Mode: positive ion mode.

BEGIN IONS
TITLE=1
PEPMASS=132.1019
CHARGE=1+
86.0972 999 C5H12N+ (loss of CH2O2)
88.0050 217
89.0026 103
78.9996 59
79.0187 38
132.1026 37 C6H14NO2+ (precursor)
END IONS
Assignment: Ion C6H14NO2+, likely [M+H]+ of C6H13NO2; structure open. Class: Carboxylic acids and derivatives. Confidence 0.99. Elutes at 12.1 min.
Ranked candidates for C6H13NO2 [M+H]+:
  13% Leucine, CC(C)CC(N)C(=O)O
  6% Isoleucine, CCC(C)C(N)C(=O)O
  4% Norleucine, CCCCC(N)C(=O)O
  77% not listed

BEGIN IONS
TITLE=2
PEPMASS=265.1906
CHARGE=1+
265.1920 999 C15H25N2O2+ (precursor)
247.1816 767 C15H23N2O+ (loss of H2O)
238.0878 94
95.0861 94 C7H11+ (loss of C8H14N2O2)
109.1018 74 C8H13+ (loss of C7H12N2O2)
81.0705 70 C6H9+ (loss of C9H16N2O2)
195.1210 55
69.0705 53 C5H9+ (loss of C10H16N2O2)
83.0864 50 C6H11+ (loss of C9H14N2O2)
237.0919 49
247.0990 49
67.0549 48 C5H7+ (loss of C10H18N2O2)
248.1849 45
57.0706 43 C4H9+
177.0917 39 C11H13O2+ (loss of C4H12N2)
81.0343 37 C5H5O+ (loss of C10H20N2O)
121.1018 37 C9H13+ (loss of C6H12N2O2)
178.0869 37 C10H12NO2+ (loss of C5H13N)
END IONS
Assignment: The ion is C15H25N2O2+. Confidence 0.95. Elutes at 12.1 min.

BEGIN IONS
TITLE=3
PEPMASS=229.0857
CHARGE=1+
121.0289 999 C7H5O2+ (loss of C7H8O)
229.0878 755 C14H13O3+ (precursor)
151.0870 489
183.0810 438 C13H11O+ (loss of CH2O2)
193.0977 355
211.0766 228 C14H11O2+ (loss of H2O)
95.0134 189 C5H3O2+ (loss of C9H10O)
187.0759 176 C12H11O2+ (loss of C2H2O)
211.1090 153
201.0901 129
201.0556 124 C12H9O3+ (loss of C2H4)
155.0860 107 C12H11+ (loss of C2H2O3)
159.0810 99 C11H11O+ (loss of C3H2O2)
135.0445 86 C8H7O2+ (loss of C6H6O)
81.0342 82 C5H5O+ (loss of C9H8O2)
165.0707 71 C13H9+ (loss of CH2O2 + H2O)
165.1031 62
149.0714 59
END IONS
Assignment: The ion is C14H13O3+. Confidence 1.00. Elutes at 12.1 min.

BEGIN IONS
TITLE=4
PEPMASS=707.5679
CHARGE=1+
566.5533 999 C36H72NO3+ (loss of C2H8NO4P)
184.0740 236 C5H15NO4P+
340.3221 152 C21H42NO2+
185.0774 79
221.9760 67
507.2217 43
306.1450 43
306.1046 39
END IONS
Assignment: The ion is C38H80N2O7P+. Confidence 0.92. Elutes at 12.2 min.

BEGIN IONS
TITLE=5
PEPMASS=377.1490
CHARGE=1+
331.1451 999 C21H19N2O2+ (loss of CH2O2)
377.1531 919 C22H21N2O4+ (precursor)
289.0981 284 C18H13N2O2+ (loss of C4H8O2)
246.0796 229 C16H10N2O+•
271.0868 125 C18H11N2O+ (loss of C4H10O3)
333.1630 117
245.1305 88 C14H17N2O2+ (loss of C8H4O2)
101.0243 83 C4H5O3+
332.1517 61
317.0944 60 C19H13N2O3+ (loss of C3H8O)
218.1200 48
359.1012 39
336.1758 39
155.0867 37
331.1069 32
225.0709 31
244.1227 31
END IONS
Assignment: Formula C22H20N2O4 ([M+H]+), rings plus double bonds: 14. No structure assigned. Elutes at 12.2 min.

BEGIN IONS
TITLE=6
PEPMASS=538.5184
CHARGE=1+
538.5203 999 C34H68NO3+ (precursor)
326.3062 300 C20H40NO2+
520.5085 205
312.2906 185 C19H38NO2+
95.0862 78 C7H11+
308.2962 75 C20H38NO+
81.0705 63 C6H9+
294.2797 63 C19H36NO+
60.0452 58 C2H6NO+
142.0268 53
97.1017 52 C7H13+
84.0452 44 C4H6NO+
266.2849 43 C18H36N+
109.1018 37 C8H13+
284.2961 36 C18H38NO+
67.0550 36 C5H7+
83.0864 35 C6H11+
57.0707 33 C4H9+
END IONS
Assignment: The ion is C34H68NO3+. Confidence 1.00. Elutes at 12.2 min.

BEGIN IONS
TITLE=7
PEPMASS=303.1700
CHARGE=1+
137.1079 999 C8H13N2+ (loss of C9H10O3)
303.1711 595 C17H23N2O3+ (precursor)
285.1604 275 C17H21N2O2+ (loss of H2O)
136.1000 274 C8H12N2+•
179.1187 101 C10H15N2O+ (loss of C7H8O2)
260.1524 46
275.1762 36
END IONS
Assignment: The ion is C17H23N2O3+. Confidence 0.99. Elutes at 12.3 min.

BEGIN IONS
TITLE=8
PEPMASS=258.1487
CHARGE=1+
258.1487 999 C16H20NO2+ (precursor)
171.0809 188 C12H11O+ (loss of C4H9NO)
240.1396 84 C16H18NO+ (loss of H2O)
230.1561 80
143.0860 72 C11H11+ (loss of C5H9NO2)
188.1074 59 C12H14NO+ (loss of C4H6O)
212.2382 48
212.1092 42
73.0291 36 C3H5O2+ (loss of C13H15N)
145.1018 26 C11H13+ (loss of C5H7NO2)
212.0721 23
230.1174 19
165.0915 19 C10H13O2+ (loss of C6H7N)
240.0659 19
212.1442 17 C15H18N+ (loss of CH2O2)
173.0598 16 C11H9O2+ (loss of C5H11N)
187.0994 16
202.0873 14 C12H12NO2+ (loss of C4H8)
END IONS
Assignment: The ion is C16H20NO2+. Confidence 0.98. Elutes at 12.3 min.

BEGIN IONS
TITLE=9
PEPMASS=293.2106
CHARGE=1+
293.2128 999 C18H29O3+ (precursor)
275.2016 591 C18H27O2+ (loss of H2O)
95.0864 368 C7H11+ (loss of C11H18O3)
81.0706 363 C6H9+
151.1122 295 C10H15O+ (loss of C8H14O2)
109.1020 274 C8H13+ (loss of C10H16O3)
123.0809 239 C8H11O+ (loss of C10H18O2)
109.0653 235 C7H9O+ (loss of C11H20O2)
107.0861 233 C8H11+ (loss of C10H18O3)
69.0705 232 C5H9+
227.0813 204
105.0703 197 C8H9+ (loss of C10H20O3)
147.1172 195 C11H15+ (loss of C7H14O3)
67.0549 189 C5H7+
133.1013 189 C10H13+ (loss of C8H16O3)
135.0444 189 C8H7O2+ (loss of C10H22O)
163.1122 187 C11H15O+ (loss of C7H14O2)
83.0860 184 C6H11+
END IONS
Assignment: The ion is C18H29O3+. Confidence 0.98. Elutes at 12.3 min.

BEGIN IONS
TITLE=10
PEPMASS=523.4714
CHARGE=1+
57.0708 999 C4H9+
95.0863 902 C7H11+
71.0864 704 C5H11+
81.0706 699 C6H9+
69.0707 618 C5H9+
85.1019 560 C6H13+
109.1018 516 C8H13+
83.0864 459 C6H11+
97.1016 331 C7H13+
137.1331 303 C10H17+
67.0548 300 C5H7+
123.1171 300 C9H15+
505.5165 250
111.1172 234 C8H15+
184.0739 220
55.0550 203 C4H7+
334.1080 182
464.1693 164
END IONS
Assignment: Ion C33H63O4+, likely [M+H-H2O]+ of C33H64O5; structure open. Class: Glycerolipids. Confidence 0.93. Elutes at 12.4 min.

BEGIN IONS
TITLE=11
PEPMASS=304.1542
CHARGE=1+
122.0817 999 C4H12NO3+ (loss of C13H10O)
258.1495 420 C16H20NO2+ (loss of CH2O2)
74.0609 357 C3H8NO+
57.0707 332 C4H9+
58.0659 261 C3H8N+
262.1450 255 C15H20NO3+ (loss of C2H2O)
304.1576 211 C17H22NO4+ (precursor)
60.0452 211 C2H6NO+
71.0863 178 C5H11+
56.0502 168 C3H6N+
259.1516 165
216.1399 145 C14H18NO+ (loss of C3H4O3)
95.0860 119 C7H11+
81.0705 104 C6H9+
85.1017 99 C6H13+
86.0606 94 C4H8NO+
208.0979 92 C11H14NO3+ (loss of C6H8O)
137.1073 92
END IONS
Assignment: The ion is C17H22NO4+. Confidence 0.98. Elutes at 12.4 min.

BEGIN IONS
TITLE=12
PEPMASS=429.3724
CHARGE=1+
165.0915 999 C10H13O2+
312.1796 643
71.0861 176 C5H11+
163.1123 176 C11H15O+
205.1221 172
177.0912 157 C11H13O2+
311.1754 156
57.0706 153 C4H9+
383.1971 151
81.0703 129 C6H9+
351.1458 126
429.3722 116 C29H49O2+ (precursor)
189.0058 114
69.0705 105 C5H9+
191.1071 104 C12H15O2+
95.0864 98 C7H11+
199.0265 96
219.1386 95 C14H19O2+
END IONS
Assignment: The ion is C29H49O2+. Confidence 0.98. Elutes at 12.4 min.

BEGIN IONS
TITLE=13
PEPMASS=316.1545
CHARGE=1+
270.1495 999 C17H20NO2+ (loss of CH2O2)
60.0452 397 C2H6NO+
214.0869 297 C13H12NO2+ (loss of C5H10O2)
98.9848 134
316.1568 129 C18H22NO4+ (precursor)
256.2634 127
87.0448 122 C4H7O2+
109.0294 78 C6H5O2+
202.0862 70
207.0051 65
280.2634 63
298.2751 57
203.0708 41 C12H11O3+ (loss of C6H11NO)
271.1522 39
288.1589 38
81.0703 38
95.0863 37
228.1011 37
END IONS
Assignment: The ion is C18H22NO4+. Confidence 1.00. Elutes at 12.4 min.

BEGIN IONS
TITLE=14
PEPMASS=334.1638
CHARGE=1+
288.1608 999 C17H22NO3+ (loss of CH2O2)
271.2831 407
232.0976 348 C13H14NO3+ (loss of C5H10O2)
272.2872 154
220.0983 140 C12H14NO3+ (loss of C6H10O2)
334.1617 95
270.2791 80
316.2292 64
289.1642 48
315.3078 42
88.0762 41 C4H10NO+
316.1541 38
102.0918 38
219.0885 36
86.0971 33
125.0235 32
246.1102 32
178.1219 31
END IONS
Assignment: Ion C18H24NO5+, likely [M+H]+ of C18H23NO5; structure open. Class: Carboxylic acids and derivatives. Confidence 0.93. Elutes at 12.4 min.

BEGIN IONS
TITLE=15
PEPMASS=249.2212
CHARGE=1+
249.2213 999 C17H29O+ (precursor)
81.0706 223 C6H9+ (loss of C11H20O)
95.0862 213 C7H11+ (loss of C10H18O)
109.1020 208 C8H13+ (loss of C9H16O)
231.2119 206 C17H27+ (loss of H2O)
137.0963 186 C9H13O+ (loss of C8H16)
67.0549 139 C5H7+ (loss of C12H22O)
121.1018 127 C9H13+ (loss of C8H16O)
231.1432 122
165.1275 117 C11H17O+ (loss of C6H12)
93.0702 108 C7H9+ (loss of C10H20O)
135.1169 105 C10H15+ (loss of C7H14O)
107.0859 105 C8H11+ (loss of C9H18O)
203.1167 101
133.1010 101 C10H13+ (loss of C7H16O)
175.1486 96 C13H19+ (loss of C4H10O)
97.1015 94 C7H13+ (loss of C10H16O)
69.0704 91 C5H9+ (loss of C12H20O)
END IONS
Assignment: The ion is C17H29O+. Confidence 0.99. Elutes at 12.4 min.

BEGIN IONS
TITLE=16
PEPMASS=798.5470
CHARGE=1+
538.5206 999 C34H68NO3+
312.2907 130 C19H38NO2+
520.5146 107
326.3054 76
184.0739 67 C5H15NO4P+
426.1919 36
END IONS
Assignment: Ion C40H81NO12P+, likely [M+H]+ of C40H80NO12P; structure open. Class: Sphingolipids. Confidence 0.95. Elutes at 12.4 min.

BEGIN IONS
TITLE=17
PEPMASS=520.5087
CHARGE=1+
264.2693 999 C18H34N+
520.5104 417 C34H66NO2+ (precursor)
184.0742 370
252.2686 165
282.2794 147 C18H36NO+
502.4973 74
95.0856 66 C7H11+
81.0704 61 C6H9+
83.0860 51 C6H11+
236.2380 49 C16H30N+
86.0969 46 C5H12N+
149.9378 46
104.1073 44 C5H14NO+
306.2791 43
394.9544 42
78.9069 42
191.0719 40
END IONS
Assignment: Level 4: C34H66NO2+. Elutes at 12.5 min.

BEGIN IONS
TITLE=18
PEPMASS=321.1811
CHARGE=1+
275.1763 999 C16H23N2O2+ (loss of CH2O2)
162.0919 278 C10H12NO+ (loss of C7H13NO3)
247.1812 220 C15H23N2O+ (loss of C2H2O3)
140.1440 124 C9H18N+ (loss of C8H7NO4)
321.1795 92 C17H25N2O4+ (precursor)
176.1080 72 C11H14NO+ (loss of C6H11NO3)
227.1266 67
190.0861 57
276.1790 47
207.1136 43 C11H15N2O2+ (loss of C6H10O2)
219.1138 41 C12H15N2O2+ (loss of C5H10O2)
273.1304 40
191.1187 39
109.1019 38
69.0707 33
END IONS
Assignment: The ion is C17H25N2O4+. Class: Carboxylic acids and derivatives. Confidence 0.99. Elutes at 12.5 min.

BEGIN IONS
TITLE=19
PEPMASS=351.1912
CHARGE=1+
236.1653 999 C14H22NO2+ (loss of C4H5NO3)
305.1872 778 C17H25N2O3+ (loss of CH2O2)
194.1181 214 C11H16NO2+ (loss of C7H11NO3)
123.1175 138 C9H15+
115.0870 124 C5H11N2O+
309.0767 119
234.1494 115 C14H20NO2+ (loss of C4H7NO3)
340.3222 115
210.1132 100 C11H16NO3+ (loss of C7H11NO2)
220.0966 91
241.1548 86 C12H21N2O3+ (loss of C6H6O2)
202.1072 81
81.0706 79 C6H9+
102.0919 78 C5H12NO+
262.1433 75
333.2552 70
283.2635 68
281.0812 67
END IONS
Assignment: Ion C18H27N2O5+, likely [M+H]+ of C18H26N2O5; structure open. Class: Carboxylic acids and derivatives. Confidence 0.89. Elutes at 12.5 min.
Ranked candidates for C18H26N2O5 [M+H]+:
  38% disofenin, CC(C)c1cccc(C(C)C)c1NC(=O)CN(CC(=O)O)CC(=O)O
  62% not listed

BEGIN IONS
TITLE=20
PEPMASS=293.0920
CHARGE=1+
265.0980 999 C16H13N2O2+ (loss of CO)
293.0897 897
247.0875 311 C16H11N2O+ (loss of CH2O2)
275.2018 225
275.0823 175 C17H11N2O2+ (loss of H2O)
81.0706 129
95.0863 123
185.0717 93 C11H9N2O+ (loss of C6H4O2)
97.0655 82
121.1016 77
151.1121 77
109.1016 75
149.0964 73
107.0858 71
133.1013 70
119.0854 68
69.0705 68
67.0549 63 C5H7+
END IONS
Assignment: Ion C17H13N2O3+, likely [M+H]+ of C17H12N2O3; structure open. Confidence 0.85. Elutes at 12.5 min.

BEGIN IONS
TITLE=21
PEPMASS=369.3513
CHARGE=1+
369.3526 999 C27H45+ (precursor)
147.1173 566 C11H15+
161.1332 407 C12H17+
95.0862 320 C7H11+
135.1172 312 C10H15+
109.1018 302 C8H13+
324.1342 233
81.0708 229 C6H9+
175.1488 204 C13H19+ (loss of C14H26)
149.1330 191 C11H17+
83.0862 175 C6H11+
97.1019 153 C7H13+
133.1013 144 C10H13+
123.1176 140 C9H15+
121.1018 137 C9H13+
57.0707 134 C4H9+
71.0863 128 C5H11+
215.1806 127 C16H23+ (loss of C11H22)
END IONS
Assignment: The ion is C27H45+. Class: Steroids and steroid derivatives. Confidence 1.00. Elutes at 12.5 min.

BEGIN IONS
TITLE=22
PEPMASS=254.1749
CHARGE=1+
208.1702 999 C13H22NO+ (loss of CH2O2)
177.1029 209
237.1240 148
195.1137 120
188.0708 65
237.0671 61
168.1029 60 C9H14NO2+ (loss of C5H10O)
208.2066 53
140.0347 47 C6H6NO3+ (loss of C8H18)
81.0341 44 C5H5O+ (loss of C9H19NO2)
236.1288 43
209.1730 42
95.0860 39
206.0815 38
218.0821 37
254.1762 34 C14H24NO3+ (precursor)
88.0766 34
109.1020 33
END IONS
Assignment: The ion is C14H24NO3+. Confidence 1.00. Elutes at 12.5 min.

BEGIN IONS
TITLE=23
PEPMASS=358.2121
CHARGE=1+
312.2082 999 C19H26N3O+ (loss of CH2O2)
256.1700 958 C17H22NO+ (loss of C3H6N2O2)
330.2187 713 C19H28N3O2+ (loss of CO)
358.2136 598 C20H28N3O3+ (precursor)
284.2125 490 C18H26N3+ (loss of C2H2O3)
286.2293 284 C18H28N3+ (loss of C2O3)
150.1278 260 C10H16N+
194.1180 225 C11H16NO2+ (loss of C9H12N2O)
81.0707 98 C6H9+
340.2030 98 C20H26N3O2+ (loss of H2O)
148.1128 88 C10H14N+
313.2121 82
201.1398 73 C13H17N2+ (loss of C7H11NO3)
121.1015 73 C9H13+
69.0708 57 C5H9+
335.2072 57
137.1078 56 C8H13N2+
317.2086 56
END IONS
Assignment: C20H28N3O3+ fits the precursor and fragments; [M+H]+ of C20H27N3O3. Structure not assigned. Elutes at 12.5 min.

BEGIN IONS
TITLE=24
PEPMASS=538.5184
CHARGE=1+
538.5208 999 C34H68NO3+ (precursor)
326.3063 269 C20H40NO2+
520.5112 215 C34H66NO2+ (loss of H2O)
312.2905 174 C19H38NO2+
308.2961 88 C20H38NO+
60.0452 80 C2H6NO+
95.0862 73 C7H11+
81.0706 68 C6H9+
264.2686 59
284.2962 52 C18H38NO+
294.2820 49
142.0266 44
266.2845 42 C18H36N+
83.0860 42 C6H11+
109.1016 34 C8H13+
84.0449 30 C4H6NO+
97.1017 30 C7H13+
69.0705 28 C5H9+
END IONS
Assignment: The ion is C34H68NO3+. Confidence 1.00. Elutes at 12.5 min.

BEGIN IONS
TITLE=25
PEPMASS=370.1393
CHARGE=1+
147.1174 999 C11H15+
324.1350 884 C18H18N3O3+ (loss of CH2O2)
161.1329 780
95.0862 658 C7H11+
109.1018 621 C8H13+
135.1173 618 C10H15+
81.0707 480 C6H9+
352.1285 410
175.1490 369
83.0862 337 C6H11+
123.1173 332 C9H15+
306.1243 325 C18H16N3O2+ (loss of CH2O2 + H2O)
149.1334 310
97.1019 262 C7H13+
133.1013 259 C10H13+
121.1018 246 C9H13+
69.0706 244 C5H9+
71.0863 237 C5H11+
END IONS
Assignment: Best formula C19H19N3O5 as [M+H]+; not identified further. Elutes at 12.5 min.

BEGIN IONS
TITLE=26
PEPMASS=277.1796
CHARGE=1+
137.0602 999 C8H9O2+ (loss of C9H16O)
135.1173 209 C10H15+ (loss of C7H10O3)
115.9646 177
121.1016 175 C9H13+ (loss of C8H12O3)
93.0708 170 C7H9+ (loss of C10H16O3)
81.0707 170 C6H9+ (loss of C11H16O3)
107.0864 158 C8H11+ (loss of C9H14O3)
95.0863 131 C7H11+ (loss of C10H14O3)
111.0447 122 C6H7O2+ (loss of C11H18O)
149.1334 106 C11H17+ (loss of C6H8O3)
67.0551 95 C5H7+
147.1176 81 C11H15+ (loss of C6H10O3)
213.9321 80
133.1020 77 C10H13+ (loss of C7H12O3)
109.1019 76 C8H13+ (loss of C9H12O3)
69.0708 73 C5H9+
232.1352 68
161.0968 67 C11H13O+ (loss of C6H12O2)
END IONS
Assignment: The ion is C17H25O3+. Confidence 1.00. Elutes at 12.6 min.

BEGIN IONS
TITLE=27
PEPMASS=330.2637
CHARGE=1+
330.2653 999 C18H36NO4+ (precursor)
284.2594 557 C17H34NO2+ (loss of CH2O2)
73.0292 408 C3H5O2+
74.0608 157 C3H8NO+
87.0448 139 C4H7O2+
313.2148 118
258.2434 116 C15H32NO2+ (loss of C3H4O2)
86.0972 101 C5H12N+
270.2791 79
312.1243 63
212.2377 49 C14H30N+ (loss of C4H6O4)
116.0713 46 C5H10NO2+
57.0708 34 C4H9+
312.2922 33
285.2635 32
88.0763 31 C4H10NO+
130.0868 27 C6H12NO2+
81.0703 26 C6H9+
END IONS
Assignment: Ion C18H36NO4+, likely [M+H]+ of C18H35NO4; structure open. Class: Carboxylic acids and derivatives. Confidence 0.83. Elutes at 12.6 min.

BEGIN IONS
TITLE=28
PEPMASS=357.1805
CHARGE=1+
311.1764 999 C19H23N2O2+ (loss of CH2O2)
357.1811 725 C20H25N2O4+ (precursor)
313.1918 109 C19H25N2O2+ (loss of CO2)
114.0921 67 C6H12NO+
255.1133 49 C15H15N2O2+ (loss of C5H10O2)
95.0864 40 C7H11+
270.2797 35
109.1022 33
135.1173 32
81.0706 31
243.1132 31
END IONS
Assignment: Tentative composition C20H25N2O4+. Confidence 0.52. Elutes at 12.6 min.

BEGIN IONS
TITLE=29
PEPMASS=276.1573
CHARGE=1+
137.0602 999 C8H9O2+ (loss of C6H14NNaO)
163.0755 416 C10H11O2+ (loss of C4H12NNaO)
276.1583 281 C14H23NNaO3+ (precursor)
113.9641 179
135.1170 152 C10H15+ (loss of C4H8NNaO3)
230.1180 145
111.0443 133 C6H7O2+ (loss of C8H16NNaO)
81.0705 121 C6H9+ (loss of C8H14NNaO3)
154.9672 118
93.0703 117 C7H9+ (loss of C7H14NNaO3)
121.1015 115 C9H13+ (loss of C5H10NNaO3)
107.0861 98 C8H11+ (loss of C6H12NNaO3)
172.9774 95
175.1118 93 C12H15O+ (loss of C2H8NNaO2)
95.0861 91 C7H11+ (loss of C7H12NNaO3)
69.0706 90 C5H9+
149.1327 89 C11H17+ (loss of C3H6NNaO3)
228.1032 88
END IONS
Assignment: The ion is C14H23NNaO3+. This ion alone may not settle the call. Confidence 0.93. Elutes at 12.6 min.

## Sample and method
Source given for the study: cereal vinegar sediment (food)
Acquired on: Q Exactive HF-X
Study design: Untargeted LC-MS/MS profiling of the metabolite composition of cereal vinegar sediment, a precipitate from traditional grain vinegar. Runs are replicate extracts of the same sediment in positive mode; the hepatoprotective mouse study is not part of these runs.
Method: positive mode, HSS T3, Q Exactive HF-X
Material: cereal vinegar sediment
Extract: 80% methanol
Project: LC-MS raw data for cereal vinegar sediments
